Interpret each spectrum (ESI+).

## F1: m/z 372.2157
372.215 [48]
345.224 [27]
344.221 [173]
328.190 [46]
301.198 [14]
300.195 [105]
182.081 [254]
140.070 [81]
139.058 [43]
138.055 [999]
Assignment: Composition C22H30NO4+; not identified further. Observed at 322 s.
Assigned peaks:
372.215 = C22H30NO4+ (precursor)
344.221 = C21H30NO3+
328.190 = C20H26NO3+
300.195 = C19H26NO2+
182.081 = C9H12NO3+
140.070 = C7H10NO2+
138.055 = C7H8NO2+

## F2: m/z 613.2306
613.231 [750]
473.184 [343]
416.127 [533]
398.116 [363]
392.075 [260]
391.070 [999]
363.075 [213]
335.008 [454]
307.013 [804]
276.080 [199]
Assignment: No annotation. Observed at 324 s.

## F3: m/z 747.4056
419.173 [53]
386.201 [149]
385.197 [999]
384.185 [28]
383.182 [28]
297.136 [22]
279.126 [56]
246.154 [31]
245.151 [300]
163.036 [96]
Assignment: Composition C42H60NaO10+; not identified further. Observed at 324 s.
Assigned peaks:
385.197 = C21H30NaO5+
245.151 = C14H22NaO2+
163.036 = C7H8NaO3+

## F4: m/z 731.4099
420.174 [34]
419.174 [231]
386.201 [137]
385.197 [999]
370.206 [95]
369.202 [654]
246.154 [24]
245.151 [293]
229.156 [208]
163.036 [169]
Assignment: Unknown. Observed at 325 s.

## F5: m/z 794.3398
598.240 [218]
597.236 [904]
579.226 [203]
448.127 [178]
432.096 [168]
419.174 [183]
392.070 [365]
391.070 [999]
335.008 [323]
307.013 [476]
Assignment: Unknown. Observed at 325 s.

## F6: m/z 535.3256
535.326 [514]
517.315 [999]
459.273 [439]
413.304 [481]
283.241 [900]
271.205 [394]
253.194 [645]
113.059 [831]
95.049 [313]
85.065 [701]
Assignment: C30H47O8+; most likely C30H46O8 as [M+H]+. No structure assigned. Class: Steroids and steroid derivatives. Observed at 326 s.
Assigned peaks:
535.326 = C30H47O8+ (precursor)
517.315 = C30H45O7+
459.273 = C27H39O6+
413.304 = C27H41O3+
283.241 = C21H31+
271.205 = C19H27O+
253.194 = C19H25+
113.059 = C6H9O2+
95.049 = C6H7O+
85.065 = C5H9O+

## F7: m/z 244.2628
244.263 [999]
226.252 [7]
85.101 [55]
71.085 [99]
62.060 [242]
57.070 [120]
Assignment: C15H34NO+; most likely C15H33NO as [M+H]+. No structure assigned. Observed at 327 s.
Ranked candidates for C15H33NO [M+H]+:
0.16 2-(tridecan-2-ylamino)ethanol, CCCCCCCCCCCC(C)NCCO
0.84 other
Assigned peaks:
244.263 = C15H34NO+ (precursor)
85.101 = C6H13+
71.085 = C5H11+
62.060 = C2H8NO+
57.070 = C4H9+

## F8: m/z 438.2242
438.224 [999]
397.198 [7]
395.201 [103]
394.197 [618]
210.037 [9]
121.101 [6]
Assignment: C24H33NNaO5+; most likely C24H33NO5 as [M+Na]+. No structure assigned. Observed at 328 s.
Assigned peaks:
438.224 = C24H33NNaO5+ (precursor)
394.197 = C22H29NNaO4+

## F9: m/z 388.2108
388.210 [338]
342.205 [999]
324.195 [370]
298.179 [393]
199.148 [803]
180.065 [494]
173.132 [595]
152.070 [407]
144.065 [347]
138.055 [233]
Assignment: Composition C22H30NO5+; not identified further. Observed at 329 s.
Assigned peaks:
388.210 = C22H30NO5+ (precursor)
342.205 = C21H28NO3+
324.195 = C21H26NO2+
298.179 = C19H24NO2+
199.148 = C15H19+
180.065 = C9H10NO3+
173.132 = C13H17+
152.070 = C8H10NO2+
144.065 = C6H10NO3+
138.055 = C7H8NO2+

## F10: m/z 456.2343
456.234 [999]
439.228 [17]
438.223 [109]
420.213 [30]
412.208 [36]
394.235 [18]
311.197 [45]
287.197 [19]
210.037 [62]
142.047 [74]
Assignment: C24H35NNaO6+; most likely C24H35NO6 as [M+Na]+. No structure assigned. Observed at 329 s.
Assigned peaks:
456.234 = C24H35NNaO6+ (precursor)
438.223 = C24H33NNaO5+
412.208 = C22H31NNaO5+
394.235 = C23H33NNaO3+
311.197 = C19H28NaO2+
287.197 = C17H28NaO2+
210.037 = C7H9NNaO5+
142.047 = C4H9NNaO3+

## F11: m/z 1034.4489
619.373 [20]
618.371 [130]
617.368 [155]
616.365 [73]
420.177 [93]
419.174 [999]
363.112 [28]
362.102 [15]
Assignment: Not annotated. Observed at 329 s.

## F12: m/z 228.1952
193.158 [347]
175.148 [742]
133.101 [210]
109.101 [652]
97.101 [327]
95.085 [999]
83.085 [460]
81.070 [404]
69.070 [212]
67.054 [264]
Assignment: Composition C13H26NO2+; not identified further. Class: Fatty Acyls. Observed at 329 s.
Assigned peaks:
193.158 = C13H21O+
175.148 = C13H19+
133.101 = C10H13+
109.101 = C8H13+
97.101 = C7H13+
95.085 = C7H11+
83.085 = C6H11+
81.070 = C6H9+
69.070 = C5H9+
67.054 = C5H7+

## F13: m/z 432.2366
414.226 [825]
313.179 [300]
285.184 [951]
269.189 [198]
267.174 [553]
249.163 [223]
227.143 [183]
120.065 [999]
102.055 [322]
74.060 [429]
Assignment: C24H34NO6+; most likely C24H33NO6 as [M+H]+. No structure assigned. Observed at 330 s.
Assigned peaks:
414.226 = C24H32NO5+
313.179 = C20H25O3+
285.184 = C19H25O2+
269.189 = C19H25O+
267.174 = C19H23O+
249.163 = C19H21+
227.143 = C16H19O+
120.065 = C4H10NO3+
102.055 = C4H8NO2+
74.060 = C3H8NO+

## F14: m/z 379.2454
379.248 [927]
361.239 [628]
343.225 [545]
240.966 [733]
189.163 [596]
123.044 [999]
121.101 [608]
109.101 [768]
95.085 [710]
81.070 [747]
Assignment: C22H35O5+; most likely C22H34O5 as [M+H]+. No structure assigned. Observed at 331 s.
Assigned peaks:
379.248 = C22H35O5+ (precursor)
343.225 = C22H31O3+
189.163 = C14H21+
123.044 = C7H7O2+
121.101 = C9H13+
109.101 = C8H13+
95.085 = C7H11+
81.070 = C6H9+

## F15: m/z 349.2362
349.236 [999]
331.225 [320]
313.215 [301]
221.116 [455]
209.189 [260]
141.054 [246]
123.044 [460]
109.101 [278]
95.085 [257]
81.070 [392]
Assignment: Composition C21H33O4+; not identified further. Class: Prenol lipids. Observed at 333 s.
Assigned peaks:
349.236 = C21H33O4+ (precursor)
331.225 = C21H31O3+
313.215 = C21H29O2+
221.116 = C13H17O3+
209.189 = C14H25O+
141.054 = C7H9O3+
123.044 = C7H7O2+
109.101 = C8H13+
95.085 = C7H11+
81.070 = C6H9+

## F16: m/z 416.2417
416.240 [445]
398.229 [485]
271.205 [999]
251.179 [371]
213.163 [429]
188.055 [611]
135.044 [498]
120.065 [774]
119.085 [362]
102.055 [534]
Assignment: Composition C24H34NO5+; not identified further. Observed at 334 s.
Assigned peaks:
416.240 = C24H34NO5+ (precursor)
271.205 = C19H27O+
251.179 = C19H23+
213.163 = C16H21+
188.055 = C7H10NO5+
135.044 = C8H7O2+
120.065 = C4H10NO3+
119.085 = C9H11+
102.055 = C4H8NO2+

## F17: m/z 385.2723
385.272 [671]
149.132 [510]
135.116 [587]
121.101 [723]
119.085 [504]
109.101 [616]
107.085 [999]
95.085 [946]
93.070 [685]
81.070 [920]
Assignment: Composition C25H37O3+; not identified further. Observed at 334 s.
Assigned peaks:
385.272 = C25H37O3+ (precursor)
149.132 = C11H17+
135.116 = C10H15+
121.101 = C9H13+
119.085 = C9H11+
109.101 = C8H13+
107.085 = C8H11+
95.085 = C7H11+
93.070 = C7H9+
81.070 = C6H9+

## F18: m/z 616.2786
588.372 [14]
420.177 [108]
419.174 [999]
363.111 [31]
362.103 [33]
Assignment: No confident match or formula. Observed at 334 s.

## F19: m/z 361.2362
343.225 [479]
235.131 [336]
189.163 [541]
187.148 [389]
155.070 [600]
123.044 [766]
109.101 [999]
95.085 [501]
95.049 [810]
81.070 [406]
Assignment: Composition C22H33O4+; not identified further. Class: Prenol lipids. Observed at 334 s.
Assigned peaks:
343.225 = C22H31O3+
235.131 = C14H19O3+
189.163 = C14H21+
187.148 = C14H19+
155.070 = C8H11O3+
123.044 = C7H7O2+
109.101 = C8H13+
95.085 = C7H11+
95.049 = C6H7O+
81.070 = C6H9+

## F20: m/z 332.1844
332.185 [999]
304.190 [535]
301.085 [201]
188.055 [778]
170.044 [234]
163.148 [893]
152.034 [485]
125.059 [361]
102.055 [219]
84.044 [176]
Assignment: Composition C19H26NO4+; not identified further. Observed at 335 s.
Assigned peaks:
332.185 = C19H26NO4+ (precursor)
304.190 = C18H26NO3+
170.044 = C7H8NO4+
163.148 = C12H19+
152.034 = C7H6NO3+
125.059 = C7H9O2+
102.055 = C4H8NO2+
84.044 = C4H6NO+

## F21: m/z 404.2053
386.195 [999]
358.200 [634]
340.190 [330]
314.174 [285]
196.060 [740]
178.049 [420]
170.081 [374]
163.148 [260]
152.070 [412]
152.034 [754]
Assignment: C22H30NO6+; most likely C22H29NO6 as [M+H]+. No structure assigned. Observed at 335 s.
Assigned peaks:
386.195 = C22H28NO5+
358.200 = C21H28NO4+
340.190 = C21H26NO3+
314.174 = C19H24NO3+
196.060 = C9H10NO4+
178.049 = C9H8NO3+
170.081 = C8H12NO3+
163.148 = C12H19+
152.070 = C8H10NO2+
152.034 = C7H6NO3+

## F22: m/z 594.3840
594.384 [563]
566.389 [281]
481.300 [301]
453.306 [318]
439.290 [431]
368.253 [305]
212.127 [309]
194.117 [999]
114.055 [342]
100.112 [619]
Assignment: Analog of destruxin B2 (CC(C)CC1OC(=O)CCNC(=O)C(C)N(C)C(=O)C(C(C)C)N(C)C(=O)C(C(C)C)NC(=O)C2CCCN2C1=O); mass difference +14.0157, +CH2. 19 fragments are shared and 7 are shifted. Likely C30H51N5O7, observed as [M+H]+. The scaffold is a hypothesis. Observed at 335 s.
Assigned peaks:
594.384 = C30H52N5O7+ (precursor)
481.300 = C24H41N4O6+
453.306 = C23H41N4O5+
439.290 = C22H39N4O5+
368.253 = C19H34N3O4+
212.127 = C11H18NO3+
194.117 = C11H16NO2+
114.055 = C5H8NO2+
100.112 = C6H14N+

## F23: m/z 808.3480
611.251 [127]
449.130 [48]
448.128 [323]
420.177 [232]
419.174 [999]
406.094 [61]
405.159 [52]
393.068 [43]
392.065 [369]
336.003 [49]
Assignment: No confident match or formula. Observed at 335 s.

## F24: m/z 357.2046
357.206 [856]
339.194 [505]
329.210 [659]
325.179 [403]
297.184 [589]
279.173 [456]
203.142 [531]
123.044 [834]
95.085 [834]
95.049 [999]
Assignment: Composition C22H29O4+; not identified further. Class: Prenol lipids. Observed at 336 s.
Assigned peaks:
357.206 = C22H29O4+ (precursor)
339.194 = C22H27O3+
329.210 = C21H29O3+
325.179 = C21H25O3+
297.184 = C20H25O2+
279.173 = C20H23O+
203.142 = C14H19O+
123.044 = C7H7O2+
95.085 = C7H11+
95.049 = C6H7O+

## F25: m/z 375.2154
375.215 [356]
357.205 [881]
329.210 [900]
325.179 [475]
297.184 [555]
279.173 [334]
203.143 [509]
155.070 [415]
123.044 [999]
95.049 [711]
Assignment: Composition C22H31O5+; not identified further. Observed at 337 s.
Assigned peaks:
375.215 = C22H31O5+ (precursor)
357.205 = C22H29O4+
329.210 = C21H29O3+
325.179 = C21H25O3+
297.184 = C20H25O2+
279.173 = C20H23O+
203.143 = C14H19O+
155.070 = C8H11O3+
123.044 = C7H7O2+
95.049 = C6H7O+

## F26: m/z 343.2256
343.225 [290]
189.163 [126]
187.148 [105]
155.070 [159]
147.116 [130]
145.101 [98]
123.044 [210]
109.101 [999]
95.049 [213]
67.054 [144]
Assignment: Composition C22H31O3+; not identified further. Class: Prenol lipids. Observed at 339 s.
Assigned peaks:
343.225 = C22H31O3+ (precursor)
189.163 = C14H21+
187.148 = C14H19+
155.070 = C8H11O3+
147.116 = C11H15+
145.101 = C11H13+
123.044 = C7H7O2+
109.101 = C8H13+
95.049 = C6H7O+
67.054 = C5H7+

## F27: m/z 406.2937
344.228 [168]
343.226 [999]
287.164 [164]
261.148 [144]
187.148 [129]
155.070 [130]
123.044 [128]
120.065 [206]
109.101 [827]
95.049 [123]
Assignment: Composition C24H40NO4+; not identified further. Class: Prenol lipids. Observed at 339 s.
Assigned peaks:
343.226 = C22H31O3+
261.148 = C16H21O3+
187.148 = C14H19+
155.070 = C8H11O3+
123.044 = C7H7O2+
109.101 = C8H13+
95.049 = C6H7O+

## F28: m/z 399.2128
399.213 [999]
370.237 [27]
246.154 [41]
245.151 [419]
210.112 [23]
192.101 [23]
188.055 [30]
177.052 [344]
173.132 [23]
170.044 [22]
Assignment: C22H32NaO5+; most likely C22H32O5 as [M+Na]+. No structure assigned. Observed at 340 s.
Assigned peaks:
399.213 = C22H32NaO5+ (precursor)
245.151 = C14H22NaO2+
177.052 = C8H10NaO3+
173.132 = C13H17+

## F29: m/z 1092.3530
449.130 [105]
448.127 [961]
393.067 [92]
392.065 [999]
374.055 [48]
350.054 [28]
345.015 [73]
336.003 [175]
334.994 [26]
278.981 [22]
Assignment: Not annotated. Observed at 341 s.

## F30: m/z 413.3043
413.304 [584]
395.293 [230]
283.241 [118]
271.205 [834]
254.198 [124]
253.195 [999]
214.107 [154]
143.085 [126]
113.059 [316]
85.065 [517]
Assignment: Composition C27H41O3+; not identified further. Class: Steroids and steroid derivatives. Observed at 343 s.
Assigned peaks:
413.304 = C27H41O3+ (precursor)
395.293 = C27H39O2+
283.241 = C21H31+
271.205 = C19H27O+
253.195 = C19H25+
143.085 = C11H11+
113.059 = C6H9O2+
85.065 = C5H9O+

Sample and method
Source: Alternaria
MS platform: Q Exactive
Study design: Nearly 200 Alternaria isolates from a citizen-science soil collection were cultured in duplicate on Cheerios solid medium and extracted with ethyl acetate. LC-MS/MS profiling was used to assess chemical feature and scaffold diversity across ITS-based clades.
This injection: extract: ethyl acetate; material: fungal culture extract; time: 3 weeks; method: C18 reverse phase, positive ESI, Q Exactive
Project: Chemical and Genetic Fungal Diversity
